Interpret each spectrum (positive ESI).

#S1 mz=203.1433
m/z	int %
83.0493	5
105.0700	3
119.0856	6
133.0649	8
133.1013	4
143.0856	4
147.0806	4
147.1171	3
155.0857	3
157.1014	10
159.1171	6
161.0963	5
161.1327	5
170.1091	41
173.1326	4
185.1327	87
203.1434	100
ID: Ion C14H19O+, likely [M+H]+ of C14H18O; structure open. Estimated probability 0.70. It comes off at 604 s.
Peaks: m/z 83.0493 C5H7O+; m/z 119.0856 C9H11+ (loss of C5H8O); m/z 133.0649 C9H9O+ (loss of C5H10); m/z 133.1013 C10H13+ (loss of C4H6O); m/z 143.0856 C11H11+ (loss of C3H8O); m/z 147.0806 C10H11O+ (loss of C4H8); m/z 157.1014 C12H13+ (loss of C2H6O); m/z 159.1171 C12H15+ (loss of C2H4O); m/z 161.0963 C11H13O+ (loss of C3H6); m/z 161.1327 C12H17+ (loss of C2H2O); m/z 170.1091 C13H14+•; m/z 173.1326 C13H17+ (loss of CH2O); m/z 185.1327 C14H17+ (loss of H2O); m/z 203.1434 precursor

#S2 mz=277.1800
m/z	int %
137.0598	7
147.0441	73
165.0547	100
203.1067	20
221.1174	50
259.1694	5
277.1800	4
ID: The ion is C17H25O3+. Estimated probability 1.00. It comes off at 602 s.
Peaks: m/z 137.0598 C8H9O2+; m/z 147.0441 C9H7O2+; m/z 165.0547 C9H9O3+; m/z 203.1067 C13H15O2+ (loss of C4H10O); m/z 221.1174 C13H17O3+ (loss of C4H8); m/z 259.1694 C17H23O2+ (loss of H2O); m/z 277.1800 precursor

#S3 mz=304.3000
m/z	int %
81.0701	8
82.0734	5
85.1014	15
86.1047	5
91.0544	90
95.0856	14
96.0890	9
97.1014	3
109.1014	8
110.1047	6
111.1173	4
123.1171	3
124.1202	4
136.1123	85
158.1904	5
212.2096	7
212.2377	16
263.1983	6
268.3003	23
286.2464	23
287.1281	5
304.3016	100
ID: The ion is C21H38N+. Estimated probability 0.96. It comes off at 603 s.
Peaks: m/z 81.0701 C6H9+; m/z 85.1014 C6H13+; m/z 91.0544 C7H7+; m/z 95.0856 C7H11+; m/z 109.1014 C8H13+; m/z 111.1173 C8H15+; m/z 136.1123 C9H14N+; m/z 158.1904 C10H24N+; m/z 212.2377 C14H30N+ (loss of C7H8); m/z 304.3016 precursor

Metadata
Source given for the study: environmental samples
MS platform: Q Exactive
Preparation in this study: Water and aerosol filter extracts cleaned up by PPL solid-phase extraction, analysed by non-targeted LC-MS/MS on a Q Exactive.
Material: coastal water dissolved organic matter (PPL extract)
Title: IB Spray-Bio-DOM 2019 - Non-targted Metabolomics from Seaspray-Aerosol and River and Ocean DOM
